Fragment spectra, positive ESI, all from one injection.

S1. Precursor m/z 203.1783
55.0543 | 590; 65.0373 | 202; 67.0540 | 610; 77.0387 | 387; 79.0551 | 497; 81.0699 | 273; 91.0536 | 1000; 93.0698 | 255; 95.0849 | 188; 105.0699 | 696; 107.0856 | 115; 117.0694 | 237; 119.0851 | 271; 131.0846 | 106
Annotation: Composition C15H23+; not identified further. Confidence 0.92. Eluted at 2447 s.
Fragment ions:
- 55.0543 = C4H7+
- 65.0373 = C5H5+
- 67.0540 = C5H7+
- 77.0387 = C6H5+
- 79.0551 = C6H7+
- 81.0699 = C6H9+
- 91.0536 = C7H7+
- 93.0698 = C7H9+
- 95.0849 = C7H11+
- 105.0699 = C8H9+ (C7H14 lost)
- 107.0856 = C8H11+ (C7H12 lost)
- 117.0694 = C9H9+ (C6H14 lost)
- 119.0851 = C9H11+ (C6H12 lost)

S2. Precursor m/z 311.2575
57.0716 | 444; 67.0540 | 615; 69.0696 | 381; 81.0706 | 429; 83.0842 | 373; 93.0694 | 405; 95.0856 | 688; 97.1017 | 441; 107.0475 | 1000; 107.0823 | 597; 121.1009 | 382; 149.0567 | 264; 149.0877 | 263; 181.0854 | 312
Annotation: Composition C19H35O3+; not identified further. Confidence 0.99. Eluted at 2443 s.
Fragment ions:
- 67.0540 = C5H7+
- 69.0696 = C5H9+
- 81.0706 = C6H9+
- 83.0842 = C6H11+
- 93.0694 = C7H9+
- 95.0856 = C7H11+
- 97.1017 = C7H13+
- 107.0475 = C7H7O+

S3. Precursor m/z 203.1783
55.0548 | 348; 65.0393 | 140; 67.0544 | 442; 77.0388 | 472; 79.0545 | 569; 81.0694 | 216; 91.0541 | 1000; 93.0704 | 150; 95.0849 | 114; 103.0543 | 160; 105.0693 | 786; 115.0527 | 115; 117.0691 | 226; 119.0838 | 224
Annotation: Composition C15H23+; not identified further. Confidence 0.92. Eluted at 2435 s.
Fragment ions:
- 55.0548 = C4H7+
- 65.0393 = C5H5+
- 67.0544 = C5H7+
- 77.0388 = C6H5+
- 79.0545 = C6H7+
- 81.0694 = C6H9+
- 91.0541 = C7H7+
- 93.0704 = C7H9+
- 95.0849 = C7H11+
- 103.0543 = C8H7+
- 105.0693 = C8H9+ (C7H14 lost)
- 117.0691 = C9H9+ (C6H14 lost)
- 119.0838 = C9H11+ (C6H12 lost)

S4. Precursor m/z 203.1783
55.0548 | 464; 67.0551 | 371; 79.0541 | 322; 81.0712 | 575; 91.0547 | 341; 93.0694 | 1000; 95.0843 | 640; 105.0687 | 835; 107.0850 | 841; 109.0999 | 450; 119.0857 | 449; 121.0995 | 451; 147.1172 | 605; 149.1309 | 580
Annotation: Composition C15H23+; not identified further. Confidence 1.00. Eluted at 2460 s.
Fragment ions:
- 55.0548 = C4H7+
- 67.0551 = C5H7+
- 79.0541 = C6H7+
- 91.0547 = C7H7+
- 93.0694 = C7H9+
- 95.0843 = C7H11+
- 105.0687 = C8H9+ (C7H14 lost)
- 107.0850 = C8H11+ (C7H12 lost)
- 109.0999 = C8H13+ (C7H10 lost)
- 119.0857 = C9H11+ (C6H12 lost)
- 147.1172 = C11H15+ (C4H8 lost)
- 149.1309 = C11H17+ (C4H6 lost)

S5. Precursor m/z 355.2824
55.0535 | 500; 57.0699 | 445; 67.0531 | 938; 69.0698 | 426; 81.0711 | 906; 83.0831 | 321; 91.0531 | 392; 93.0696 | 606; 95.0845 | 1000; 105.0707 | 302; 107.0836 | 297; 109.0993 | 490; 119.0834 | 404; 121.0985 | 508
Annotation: Composition C21H39O4+; not identified further. This ion alone may not settle the call. Confidence 0.97. Eluted at 2445 s.
Fragment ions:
- 55.0535 = C4H7+
- 57.0699 = C4H9+
- 67.0531 = C5H7+
- 69.0698 = C5H9+
- 91.0531 = C7H7+
- 93.0696 = C7H9+
- 95.0845 = C7H11+
- 105.0707 = C8H9+
- 107.0836 = C8H11+
- 109.0993 = C8H13+

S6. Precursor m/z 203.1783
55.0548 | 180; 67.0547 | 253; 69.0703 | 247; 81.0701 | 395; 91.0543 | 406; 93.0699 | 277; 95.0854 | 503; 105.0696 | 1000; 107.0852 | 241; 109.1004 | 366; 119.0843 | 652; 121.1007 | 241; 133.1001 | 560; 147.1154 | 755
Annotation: Composition C15H23+; not identified further. Confidence 1.00. Eluted at 2434 s.
Fragment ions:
- 55.0548 = C4H7+
- 67.0547 = C5H7+
- 69.0703 = C5H9+
- 81.0701 = C6H9+
- 91.0543 = C7H7+
- 93.0699 = C7H9+
- 95.0854 = C7H11+
- 105.0696 = C8H9+ (C7H14 lost)
- 107.0852 = C8H11+ (C7H12 lost)
- 109.1004 = C8H13+ (C7H10 lost)
- 119.0843 = C9H11+ (C6H12 lost)
- 147.1154 = C11H15+ (C4H8 lost)

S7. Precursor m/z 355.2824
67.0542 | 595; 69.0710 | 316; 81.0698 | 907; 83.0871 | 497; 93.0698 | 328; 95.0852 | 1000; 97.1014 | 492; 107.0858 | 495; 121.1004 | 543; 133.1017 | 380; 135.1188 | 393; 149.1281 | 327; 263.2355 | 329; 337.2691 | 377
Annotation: Composition C21H39O4+; not identified further. Confidence 1.00. Eluted at 2431 s.
Fragment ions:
- 67.0542 = C5H7+
- 69.0710 = C5H9+
- 81.0698 = C6H9+
- 93.0698 = C7H9+
- 95.0852 = C7H11+
- 97.1014 = C7H13+
- 107.0858 = C8H11+
- 263.2355 = C18H31O+ (C3H8O3 lost)
- 337.2691 = C21H37O3+ (H2O lost)

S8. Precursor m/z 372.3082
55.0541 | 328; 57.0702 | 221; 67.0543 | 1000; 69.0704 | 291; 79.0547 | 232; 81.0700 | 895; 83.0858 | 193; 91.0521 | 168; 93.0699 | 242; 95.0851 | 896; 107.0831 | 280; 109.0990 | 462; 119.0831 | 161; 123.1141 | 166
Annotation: C21H42NO4+; most likely C21H38O4 as [M+NH4]+. No structure assigned. Confidence 0.80. Eluted at 2438 s.
Fragment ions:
- 55.0541 = C4H7+
- 57.0702 = C4H9+
- 67.0543 = C5H7+
- 69.0704 = C5H9+
- 79.0547 = C6H7+
- 81.0700 = C6H9+
- 83.0858 = C6H11+
- 93.0699 = C7H9+
- 95.0851 = C7H11+

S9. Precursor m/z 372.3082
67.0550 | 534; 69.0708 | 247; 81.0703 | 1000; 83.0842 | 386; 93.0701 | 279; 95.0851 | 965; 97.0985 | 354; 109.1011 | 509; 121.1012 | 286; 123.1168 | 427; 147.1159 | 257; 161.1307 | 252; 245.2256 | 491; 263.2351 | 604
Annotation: Level 3: C21H38O4 | [M+NH4]+ | MG 18:2 or isomer. Eluted at 2437 s.
Fragment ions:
- 81.0703 = C6H9+
- 83.0842 = C6H11+
- 93.0701 = C7H9+
- 95.0851 = C7H11+
- 109.1011 = C8H13+
- 123.1168 = C9H15+
- 147.1159 = C11H15+
- 161.1307 = C12H17+
- 245.2256 = C18H29+
- 263.2351 = C18H31O+

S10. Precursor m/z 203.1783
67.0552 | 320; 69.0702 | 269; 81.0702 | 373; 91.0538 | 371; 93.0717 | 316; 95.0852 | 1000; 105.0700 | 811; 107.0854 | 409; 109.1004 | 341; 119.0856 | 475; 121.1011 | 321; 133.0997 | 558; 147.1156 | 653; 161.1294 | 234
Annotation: Composition C15H23+; not identified further. Confidence 1.00. Eluted at 2446 s.
Fragment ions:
- 67.0552 = C5H7+
- 69.0702 = C5H9+
- 81.0702 = C6H9+
- 91.0538 = C7H7+
- 95.0852 = C7H11+
- 105.0700 = C8H9+ (C7H14 lost)
- 107.0854 = C8H11+ (C7H12 lost)
- 109.1004 = C8H13+ (C7H10 lost)
- 119.0856 = C9H11+ (C6H12 lost)
- 147.1156 = C11H15+ (C4H8 lost)

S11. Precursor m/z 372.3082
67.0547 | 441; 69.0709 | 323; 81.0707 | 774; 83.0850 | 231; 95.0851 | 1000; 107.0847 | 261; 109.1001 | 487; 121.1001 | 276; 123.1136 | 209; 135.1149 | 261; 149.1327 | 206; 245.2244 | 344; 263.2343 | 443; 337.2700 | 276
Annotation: Level 3: C21H38O4 | [M+NH4]+ | MG 18:2 or isomer. Eluted at 2440 s.
Fragment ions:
- 81.0707 = C6H9+
- 83.0850 = C6H11+
- 95.0851 = C7H11+
- 107.0847 = C8H11+
- 109.1001 = C8H13+
- 135.1149 = C10H15+
- 149.1327 = C11H17+
- 245.2244 = C18H29+
- 263.2343 = C18H31O+
- 337.2700 = C21H37O3+ (H2O + NH3 lost)

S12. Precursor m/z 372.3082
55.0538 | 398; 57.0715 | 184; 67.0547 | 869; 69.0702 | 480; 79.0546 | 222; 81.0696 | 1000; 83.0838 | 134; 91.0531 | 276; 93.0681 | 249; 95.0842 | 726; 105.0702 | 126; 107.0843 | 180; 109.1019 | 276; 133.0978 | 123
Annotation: C21H42NO4+; most likely C21H38O4 as [M+NH4]+. No structure assigned. Confidence 0.79. Eluted at 2448 s.
Fragment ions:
- 55.0538 = C4H7+
- 67.0547 = C5H7+
- 69.0702 = C5H9+
- 79.0546 = C6H7+
- 81.0696 = C6H9+
- 83.0838 = C6H11+
- 91.0531 = C7H7+
- 93.0681 = C7H9+
- 95.0842 = C7H11+
- 105.0702 = C8H9+
- 107.0843 = C8H11+
- 109.1019 = C8H13+

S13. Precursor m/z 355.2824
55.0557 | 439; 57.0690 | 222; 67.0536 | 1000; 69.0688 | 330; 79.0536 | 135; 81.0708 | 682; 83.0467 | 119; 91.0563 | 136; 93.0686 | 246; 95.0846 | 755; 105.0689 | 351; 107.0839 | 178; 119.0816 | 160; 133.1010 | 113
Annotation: C21H38O4, [M+H]+: MG 18:2 or an isomer (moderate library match). Eluted at 2445 s.
Fragment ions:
- 57.0690 = C4H9+
- 67.0536 = C5H7+
- 69.0688 = C5H9+
- 79.0536 = C6H7+
- 81.0708 = C6H9+
- 93.0686 = C7H9+
- 95.0846 = C7H11+
- 105.0689 = C8H9+
- 107.0839 = C8H11+

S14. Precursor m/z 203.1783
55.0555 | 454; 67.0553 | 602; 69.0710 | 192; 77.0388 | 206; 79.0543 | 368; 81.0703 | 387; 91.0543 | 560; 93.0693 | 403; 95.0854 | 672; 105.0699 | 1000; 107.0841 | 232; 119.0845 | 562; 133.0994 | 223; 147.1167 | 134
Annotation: Composition C15H23+; not identified further. Confidence 1.00. Eluted at 2446 s.
Fragment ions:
- 55.0555 = C4H7+
- 67.0553 = C5H7+
- 69.0710 = C5H9+
- 77.0388 = C6H5+
- 79.0543 = C6H7+
- 81.0703 = C6H9+
- 91.0543 = C7H7+
- 93.0693 = C7H9+
- 95.0854 = C7H11+
- 105.0699 = C8H9+ (C7H14 lost)
- 107.0841 = C8H11+ (C7H12 lost)
- 119.0845 = C9H11+ (C6H12 lost)
- 147.1167 = C11H15+ (C4H8 lost)

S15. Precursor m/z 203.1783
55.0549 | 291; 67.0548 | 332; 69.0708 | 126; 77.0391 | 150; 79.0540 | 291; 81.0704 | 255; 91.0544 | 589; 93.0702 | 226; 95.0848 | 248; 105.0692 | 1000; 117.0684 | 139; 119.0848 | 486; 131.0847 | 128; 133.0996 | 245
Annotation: Composition C15H23+; not identified further. Confidence 1.00. Eluted at 2435 s.
Fragment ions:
- 55.0549 = C4H7+
- 67.0548 = C5H7+
- 69.0708 = C5H9+
- 77.0391 = C6H5+
- 79.0540 = C6H7+
- 81.0704 = C6H9+
- 91.0544 = C7H7+
- 93.0702 = C7H9+
- 95.0848 = C7H11+
- 105.0692 = C8H9+ (C7H14 lost)
- 117.0684 = C9H9+ (C6H14 lost)
- 119.0848 = C9H11+ (C6H12 lost)

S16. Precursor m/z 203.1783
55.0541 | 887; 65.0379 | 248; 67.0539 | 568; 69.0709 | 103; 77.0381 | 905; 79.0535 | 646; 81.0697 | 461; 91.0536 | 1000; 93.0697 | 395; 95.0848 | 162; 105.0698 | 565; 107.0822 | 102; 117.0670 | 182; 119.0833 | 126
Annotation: Composition C15H23+; not identified further. Confidence 1.00. Eluted at 2452 s.
Fragment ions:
- 55.0541 = C4H7+
- 65.0379 = C5H5+
- 67.0539 = C5H7+
- 69.0709 = C5H9+
- 77.0381 = C6H5+
- 79.0535 = C6H7+
- 81.0697 = C6H9+
- 91.0536 = C7H7+
- 93.0697 = C7H9+
- 95.0848 = C7H11+
- 105.0698 = C8H9+ (C7H14 lost)

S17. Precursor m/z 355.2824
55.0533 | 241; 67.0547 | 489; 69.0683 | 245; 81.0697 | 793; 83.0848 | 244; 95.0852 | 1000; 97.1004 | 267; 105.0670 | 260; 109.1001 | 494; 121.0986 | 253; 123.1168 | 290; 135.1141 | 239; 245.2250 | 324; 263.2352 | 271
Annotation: C21H39O4+; most likely C21H38O4 as [M+H]+. No structure assigned. Confidence 0.92. Eluted at 2444 s.
Fragment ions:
- 55.0533 = C4H7+
- 67.0547 = C5H7+
- 69.0683 = C5H9+
- 81.0697 = C6H9+
- 83.0848 = C6H11+
- 95.0852 = C7H11+
- 97.1004 = C7H13+
- 109.1001 = C8H13+
- 123.1168 = C9H15+
- 245.2250 = C18H29+
- 263.2352 = C18H31O+ (C3H8O3 lost)

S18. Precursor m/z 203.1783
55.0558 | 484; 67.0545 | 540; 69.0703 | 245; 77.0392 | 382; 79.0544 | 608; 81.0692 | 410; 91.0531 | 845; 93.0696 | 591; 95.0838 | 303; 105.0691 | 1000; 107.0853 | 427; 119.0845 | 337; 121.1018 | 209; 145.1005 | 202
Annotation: Composition C15H23+; not identified further. Confidence 1.00. Eluted at 2461 s.
Fragment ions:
- 67.0545 = C5H7+
- 69.0703 = C5H9+
- 77.0392 = C6H5+
- 79.0544 = C6H7+
- 81.0692 = C6H9+
- 91.0531 = C7H7+
- 93.0696 = C7H9+
- 95.0838 = C7H11+
- 105.0691 = C8H9+ (C7H14 lost)
- 107.0853 = C8H11+ (C7H12 lost)
- 119.0845 = C9H11+ (C6H12 lost)

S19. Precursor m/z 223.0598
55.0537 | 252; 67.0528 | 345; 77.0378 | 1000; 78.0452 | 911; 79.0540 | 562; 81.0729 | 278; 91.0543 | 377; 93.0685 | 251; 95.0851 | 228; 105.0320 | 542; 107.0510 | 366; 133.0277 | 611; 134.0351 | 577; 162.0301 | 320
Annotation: C11H10O5, [M+H]+: Isofraxidin or an isomer (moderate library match). COc1cc2ccc(=O)oc2c(OC)c1O The isomer Fraxidin (COc1cc2ccc(=O)oc2c(O)c1OC) fits about as well. Eluted at 2455 s.
Fragment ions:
- 77.0378 = C6H5+
- 79.0540 = C6H7+
- 105.0320 = C7H5O+
- 133.0277 = C8H5O2+ (C3H6O3 lost)

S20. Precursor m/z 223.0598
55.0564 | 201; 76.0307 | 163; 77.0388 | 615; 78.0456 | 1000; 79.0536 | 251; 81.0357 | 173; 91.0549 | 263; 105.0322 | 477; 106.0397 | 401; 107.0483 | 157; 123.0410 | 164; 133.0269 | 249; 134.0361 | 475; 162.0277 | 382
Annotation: [M+H]+ of C11H10O5. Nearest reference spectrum Isofraxidin, COc1cc2ccc(=O)oc2c(OC)c1O; the fit is partial, so an isomer is as likely. Could also be Fraxidin (COc1cc2ccc(=O)oc2c(O)c1OC). Eluted at 2430 s.
Fragment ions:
- 77.0388 = C6H5+
- 79.0536 = C6H7+
- 105.0322 = C7H5O+
- 107.0483 = C7H7O+
- 133.0269 = C8H5O2+ (C3H6O3 lost)

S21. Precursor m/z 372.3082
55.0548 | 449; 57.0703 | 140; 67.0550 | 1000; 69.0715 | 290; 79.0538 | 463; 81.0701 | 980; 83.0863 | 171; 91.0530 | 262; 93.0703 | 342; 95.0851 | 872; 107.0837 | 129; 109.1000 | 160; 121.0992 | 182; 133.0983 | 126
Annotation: C21H42NO4+; most likely C21H38O4 as [M+NH4]+. No structure assigned. Confidence 0.80. Eluted at 2441 s.
Fragment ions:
- 55.0548 = C4H7+
- 57.0703 = C4H9+
- 67.0550 = C5H7+
- 79.0538 = C6H7+
- 81.0701 = C6H9+
- 83.0863 = C6H11+
- 91.0530 = C7H7+
- 93.0703 = C7H9+
- 95.0851 = C7H11+
- 107.0837 = C8H11+
- 109.1000 = C8H13+

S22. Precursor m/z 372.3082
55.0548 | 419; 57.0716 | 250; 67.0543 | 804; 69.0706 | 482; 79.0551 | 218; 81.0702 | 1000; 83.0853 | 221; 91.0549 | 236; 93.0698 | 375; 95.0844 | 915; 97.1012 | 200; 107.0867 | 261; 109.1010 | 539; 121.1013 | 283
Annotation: C21H42NO4+; most likely C21H38O4 as [M+NH4]+. No structure assigned. Confidence 0.87. Eluted at 2447 s.
Possible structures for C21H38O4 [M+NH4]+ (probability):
- Methyl acetyl ricinoleate, CCCCCCC(CC=CCCCCCCCC(=O)OC)OC(C)=O 0.10
- methyl (Z)-11-acetyloxyoctadec-9-enoate, CCCCCCCC(C=CCCCCCCCC(=O)OC)OC(C)=O 0.04
- methyl (E,2S)-2-acetyloxyoctadec-3-enoate, CCCCCCCCCCCCCCC=CC(OC(C)=O)C(=O)OC 0.04
- methyl (Z)-8-acetyloxyoctadec-9-enoate, CCCCCCCCC=CC(CCCCCCC(=O)OC)OC(C)=O 0.04
- other 0.78
Fragment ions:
- 55.0548 = C4H7+
- 67.0543 = C5H7+
- 69.0706 = C5H9+
- 79.0551 = C6H7+
- 81.0702 = C6H9+
- 83.0853 = C6H11+
- 91.0549 = C7H7+
- 93.0698 = C7H9+
- 95.0844 = C7H11+
- 97.1012 = C7H13+
- 109.1010 = C8H13+

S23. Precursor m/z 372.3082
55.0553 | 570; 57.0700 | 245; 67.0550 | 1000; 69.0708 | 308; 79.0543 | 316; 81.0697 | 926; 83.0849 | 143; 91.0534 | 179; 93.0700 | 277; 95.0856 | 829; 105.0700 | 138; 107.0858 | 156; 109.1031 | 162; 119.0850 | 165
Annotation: C21H42NO4+; most likely C21H38O4 as [M+NH4]+. No structure assigned. Confidence 0.79. Eluted at 2438 s.
Fragment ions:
- 55.0553 = C4H7+
- 57.0700 = C4H9+
- 67.0550 = C5H7+
- 69.0708 = C5H9+
- 79.0543 = C6H7+
- 81.0697 = C6H9+
- 83.0849 = C6H11+
- 91.0534 = C7H7+
- 93.0700 = C7H9+
- 95.0856 = C7H11+
- 105.0700 = C8H9+
- 107.0858 = C8H11+
- 119.0850 = C9H11+

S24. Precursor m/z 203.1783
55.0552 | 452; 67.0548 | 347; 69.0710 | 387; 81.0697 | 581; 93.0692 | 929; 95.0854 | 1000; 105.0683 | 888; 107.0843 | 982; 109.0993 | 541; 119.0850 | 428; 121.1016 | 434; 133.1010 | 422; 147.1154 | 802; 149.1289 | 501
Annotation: Composition C15H23+; not identified further. Confidence 0.92. Eluted at 2452 s.
Fragment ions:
- 55.0552 = C4H7+
- 67.0548 = C5H7+
- 69.0710 = C5H9+
- 81.0697 = C6H9+
- 93.0692 = C7H9+
- 95.0854 = C7H11+
- 105.0683 = C8H9+ (C7H14 lost)
- 107.0843 = C8H11+ (C7H12 lost)
- 109.0993 = C8H13+ (C7H10 lost)
- 119.0850 = C9H11+ (C6H12 lost)
- 147.1154 = C11H15+ (C4H8 lost)

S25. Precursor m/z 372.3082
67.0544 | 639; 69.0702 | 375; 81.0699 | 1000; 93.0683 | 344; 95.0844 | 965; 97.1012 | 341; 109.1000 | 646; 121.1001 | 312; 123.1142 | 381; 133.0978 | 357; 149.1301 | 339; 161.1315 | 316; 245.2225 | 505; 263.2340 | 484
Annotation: C21H38O4, [M+NH4]+: MG 18:2 or an isomer (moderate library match). Eluted at 2447 s.
Fragment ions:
- 81.0699 = C6H9+
- 93.0683 = C7H9+
- 95.0844 = C7H11+
- 97.1012 = C7H13+
- 109.1000 = C8H13+
- 161.1315 = C12H17+
- 263.2340 = C18H31O+

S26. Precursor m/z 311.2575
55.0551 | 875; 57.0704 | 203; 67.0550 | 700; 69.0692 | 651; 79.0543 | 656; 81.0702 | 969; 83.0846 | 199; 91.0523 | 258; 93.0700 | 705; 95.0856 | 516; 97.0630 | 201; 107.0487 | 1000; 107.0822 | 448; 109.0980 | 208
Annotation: Composition C19H35O3+; not identified further. Confidence 1.00. Eluted at 2444 s.
Fragment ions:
- 55.0551 = C4H7+
- 57.0704 = C4H9+
- 67.0550 = C5H7+
- 69.0692 = C5H9+
- 79.0543 = C6H7+
- 81.0702 = C6H9+
- 83.0846 = C6H11+
- 91.0523 = C7H7+
- 93.0700 = C7H9+
- 95.0856 = C7H11+
- 97.0630 = C6H9O+
- 107.0487 = C7H7O+

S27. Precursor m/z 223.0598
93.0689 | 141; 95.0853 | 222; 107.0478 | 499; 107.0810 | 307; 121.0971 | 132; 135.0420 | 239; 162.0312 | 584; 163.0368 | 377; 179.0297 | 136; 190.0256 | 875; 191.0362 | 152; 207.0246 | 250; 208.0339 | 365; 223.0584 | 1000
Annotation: Composition C11H11O5+; not identified further. Confidence 0.96. Eluted at 2436 s.
Possible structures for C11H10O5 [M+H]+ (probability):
- Fraxidin, COc1cc2ccc(=O)oc2c(O)c1OC 0.12
- Isofraxidin, COc1cc2ccc(=O)oc2c(OC)c1O 0.10
- Leptodactylone, COc1cc(OC)c2ccc(=O)oc2c1O 0.09
- other 0.69
Fragment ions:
- 93.0689 = C7H9+
- 107.0478 = C7H7O+
- 135.0420 = C8H7O2+ (C3H4O3 lost)
- 163.0368 = C9H7O3+ (C2H4O2 lost)
- 223.0584 = C11H11O5+ (precursor)

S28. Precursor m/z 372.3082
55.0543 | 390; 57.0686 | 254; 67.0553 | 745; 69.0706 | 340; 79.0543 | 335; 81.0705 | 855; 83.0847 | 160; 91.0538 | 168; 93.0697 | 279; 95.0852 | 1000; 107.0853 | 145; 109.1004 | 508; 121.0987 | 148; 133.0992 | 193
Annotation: Tentative: MG 18:2 (C21H38O4, [M+NH4]+). Eluted at 2441 s.
Fragment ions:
- 79.0543 = C6H7+
- 81.0705 = C6H9+
- 83.0847 = C6H11+
- 91.0538 = C7H7+
- 93.0697 = C7H9+
- 95.0852 = C7H11+
- 107.0853 = C8H11+
- 109.1004 = C8H13+

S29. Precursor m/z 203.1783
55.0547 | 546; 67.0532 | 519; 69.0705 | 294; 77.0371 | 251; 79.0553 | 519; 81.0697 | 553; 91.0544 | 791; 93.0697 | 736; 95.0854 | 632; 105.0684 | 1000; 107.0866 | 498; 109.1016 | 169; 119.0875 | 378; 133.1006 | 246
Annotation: Composition C15H23+; not identified further. Confidence 1.00. Eluted at 2452 s.
Fragment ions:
- 55.0547 = C4H7+
- 67.0532 = C5H7+
- 69.0705 = C5H9+
- 77.0371 = C6H5+
- 79.0553 = C6H7+
- 81.0697 = C6H9+
- 91.0544 = C7H7+
- 93.0697 = C7H9+
- 95.0854 = C7H11+
- 105.0684 = C8H9+ (C7H14 lost)
- 109.1016 = C8H13+ (C7H10 lost)

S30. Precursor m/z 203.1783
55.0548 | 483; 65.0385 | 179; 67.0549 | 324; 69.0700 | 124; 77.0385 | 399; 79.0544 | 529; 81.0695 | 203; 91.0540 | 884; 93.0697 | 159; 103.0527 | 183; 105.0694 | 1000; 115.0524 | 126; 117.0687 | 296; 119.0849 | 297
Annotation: Composition C15H23+; not identified further. Confidence 1.00. Eluted at 2429 s.
Fragment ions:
- 55.0548 = C4H7+
- 65.0385 = C5H5+
- 67.0549 = C5H7+
- 69.0700 = C5H9+
- 77.0385 = C6H5+
- 79.0544 = C6H7+
- 81.0695 = C6H9+
- 91.0540 = C7H7+
- 93.0697 = C7H9+
- 103.0527 = C8H7+
- 105.0694 = C8H9+ (C7H14 lost)
- 117.0687 = C9H9+ (C6H14 lost)
- 119.0849 = C9H11+ (C6H12 lost)

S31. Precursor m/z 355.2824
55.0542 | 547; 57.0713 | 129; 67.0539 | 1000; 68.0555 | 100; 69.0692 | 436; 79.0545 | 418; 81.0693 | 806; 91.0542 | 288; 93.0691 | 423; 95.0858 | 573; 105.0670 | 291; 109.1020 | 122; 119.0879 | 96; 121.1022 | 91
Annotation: Level 3: C21H38O4 | [M+H]+ | MG 18:2 or isomer. Eluted at 2431 s.
Fragment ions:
- 55.0542 = C4H7+
- 67.0539 = C5H7+
- 69.0692 = C5H9+
- 79.0545 = C6H7+
- 81.0693 = C6H9+
- 91.0542 = C7H7+
- 93.0691 = C7H9+
- 95.0858 = C7H11+
- 109.1020 = C8H13+

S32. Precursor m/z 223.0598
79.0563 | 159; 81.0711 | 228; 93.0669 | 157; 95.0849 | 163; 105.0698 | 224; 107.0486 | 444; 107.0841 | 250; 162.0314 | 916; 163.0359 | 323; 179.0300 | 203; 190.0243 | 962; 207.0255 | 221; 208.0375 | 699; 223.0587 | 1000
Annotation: C11H10O5, [M+H]+: Isofraxidin or an isomer (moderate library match). COc1cc2ccc(=O)oc2c(OC)c1O The isomer Fraxidin (COc1cc2ccc(=O)oc2c(O)c1OC) fits about as well. Eluted at 2430 s.
Fragment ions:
- 107.0486 = C7H7O+
- 223.0587 = C11H11O5+ (precursor)

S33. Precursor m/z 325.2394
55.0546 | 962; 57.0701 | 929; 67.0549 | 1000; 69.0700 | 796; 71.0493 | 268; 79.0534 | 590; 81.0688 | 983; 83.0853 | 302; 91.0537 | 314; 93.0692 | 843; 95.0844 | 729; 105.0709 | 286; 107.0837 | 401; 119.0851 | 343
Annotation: Composition C19H33O4+; not identified further. Confidence 0.99. Eluted at 2439 s.
Fragment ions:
- 55.0546 = C4H7+
- 57.0701 = C4H9+
- 67.0549 = C5H7+
- 69.0700 = C5H9+
- 71.0493 = C4H7O+
- 79.0534 = C6H7+
- 81.0688 = C6H9+
- 83.0853 = C6H11+
- 91.0537 = C7H7+
- 93.0692 = C7H9+
- 95.0844 = C7H11+
- 105.0709 = C8H9+
- 107.0837 = C8H11+
- 119.0851 = C9H11+

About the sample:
Source: Sarcandra hainanensis
Instrument: 6520B Q-TOF LC/MS
Preparation in this study: Plant extract analysed by UPLC-MS/MS on an Agilent 6520B Q-TOF in positive mode, with separate acquisitions for precursor ranges 200-400, 400-600 and 600-1000.
Material: plant extract
Title: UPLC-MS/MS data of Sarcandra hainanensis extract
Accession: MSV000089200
